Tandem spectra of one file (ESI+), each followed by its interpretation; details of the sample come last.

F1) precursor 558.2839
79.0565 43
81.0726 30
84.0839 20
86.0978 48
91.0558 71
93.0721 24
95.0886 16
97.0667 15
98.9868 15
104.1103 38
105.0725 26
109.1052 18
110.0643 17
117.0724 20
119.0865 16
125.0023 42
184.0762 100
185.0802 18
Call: C28H35F3N7O2+ fits the precursor and fragments; [M+H]+ of C28H34F3N7O2. Structure not assigned. Elutes at 166 s.
Annotated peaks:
  79.0565 C3H8FO+
  86.0978 C5H12N+
  93.0721 C4H10FO+
  98.9868 C4FO2+
  105.0725 C5H10FO+
  117.0724 C6H10FO+

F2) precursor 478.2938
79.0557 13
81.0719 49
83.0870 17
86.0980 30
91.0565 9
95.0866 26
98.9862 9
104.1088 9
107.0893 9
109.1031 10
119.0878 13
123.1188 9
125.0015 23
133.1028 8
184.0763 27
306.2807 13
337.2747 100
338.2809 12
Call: The ion is C23H45NO7P+. Class: Glycerophospholipids. Elutes at 172 s.
Annotated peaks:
  79.0557 C6H7+
  83.0870 C6H11+
  95.0866 C7H11+
  184.0763 C12H10NO+
  306.2807 C20H36NO+
  337.2747 C21H37O3+

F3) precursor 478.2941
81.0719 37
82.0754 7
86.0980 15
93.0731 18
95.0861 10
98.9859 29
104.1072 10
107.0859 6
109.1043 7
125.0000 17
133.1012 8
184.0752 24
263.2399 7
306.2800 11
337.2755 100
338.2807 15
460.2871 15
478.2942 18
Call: The ion is C23H45NO7P+. Elutes at 176 s.
Annotated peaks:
  95.0861 C7H11+
  104.1072 C5H14NO+
  107.0859 C8H11+
  133.1012 C10H13+
  184.0752 C12H10NO+
  306.2800 C20H36NO+
  337.2755 C21H37O3+
  478.2942 C23H45NO7P+ (precursor)

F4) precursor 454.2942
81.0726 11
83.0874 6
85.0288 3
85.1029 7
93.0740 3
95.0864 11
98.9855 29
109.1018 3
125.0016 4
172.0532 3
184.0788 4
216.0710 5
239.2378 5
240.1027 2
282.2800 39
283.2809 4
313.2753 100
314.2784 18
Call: LPE 16:0, C21H44NO7P, [M+H]+; lysophosphatidylethanolamine by its class-specific fragments. Elutes at 178 s.
Annotated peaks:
  95.0864 C7H11+
  98.9855 H4O4P+
  239.2378 C16H31O+
  282.2800 C18H36NO+
  313.2753 C19H37O3+

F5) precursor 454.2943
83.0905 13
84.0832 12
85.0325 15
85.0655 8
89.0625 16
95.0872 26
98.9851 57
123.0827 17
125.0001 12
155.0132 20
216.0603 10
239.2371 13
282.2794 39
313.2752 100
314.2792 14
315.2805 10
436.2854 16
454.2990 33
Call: The ion is C21H45NO7P+. Class: Glycerophospholipids. Elutes at 182 s.
Annotated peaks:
  85.0655 C5H9O+
  98.9851 H4O4P+
  239.2371 C16H31O+
  282.2794 C18H36NO+
  313.2752 C19H37O3+
  436.2854 C21H43NO6P+ (H2O lost)

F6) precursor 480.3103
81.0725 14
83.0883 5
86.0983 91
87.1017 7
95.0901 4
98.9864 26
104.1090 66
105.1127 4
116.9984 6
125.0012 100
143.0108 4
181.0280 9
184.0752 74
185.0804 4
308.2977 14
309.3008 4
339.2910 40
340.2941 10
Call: The ion is C23H47NO7P+. Elutes at 184 s.
Annotated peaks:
  143.0108 C2H8O5P+
  184.0752 C12H10NO+
  308.2977 C20H38NO+
  339.2910 C21H39O3+

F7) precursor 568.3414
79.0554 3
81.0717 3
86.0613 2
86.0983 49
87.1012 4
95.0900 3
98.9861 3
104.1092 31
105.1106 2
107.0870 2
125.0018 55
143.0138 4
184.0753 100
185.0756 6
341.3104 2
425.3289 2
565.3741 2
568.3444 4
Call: LPC 22:6, C30H50NO7P, [M+H]+ (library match). Elutes at 193 s.
Annotated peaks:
  184.0753 C12H10NO+
  568.3444 C30H51NO7P+ (precursor)

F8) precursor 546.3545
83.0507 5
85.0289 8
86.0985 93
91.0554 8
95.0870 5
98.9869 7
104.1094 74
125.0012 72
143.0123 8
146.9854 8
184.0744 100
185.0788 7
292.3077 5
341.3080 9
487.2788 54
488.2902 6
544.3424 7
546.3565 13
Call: The ion is C26H54NNaO7P+. Class: Glycerophospholipids. Elutes at 196 s.
Annotated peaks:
  83.0507 C5H7O+
  85.0289 C4H5O2+
  91.0554 C7H7+
  95.0870 C7H11+
  146.9854 C4H4O4P+
  487.2788 C23H45NaO7P+ (C3H9N lost)
  546.3565 C26H54NNaO7P+ (precursor)

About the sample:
Sample origin: Mus musculus
Acquired on: maXis
Preparation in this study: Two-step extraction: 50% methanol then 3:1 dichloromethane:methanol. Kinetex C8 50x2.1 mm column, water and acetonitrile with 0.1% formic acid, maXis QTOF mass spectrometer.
Material: heart tissue
Health: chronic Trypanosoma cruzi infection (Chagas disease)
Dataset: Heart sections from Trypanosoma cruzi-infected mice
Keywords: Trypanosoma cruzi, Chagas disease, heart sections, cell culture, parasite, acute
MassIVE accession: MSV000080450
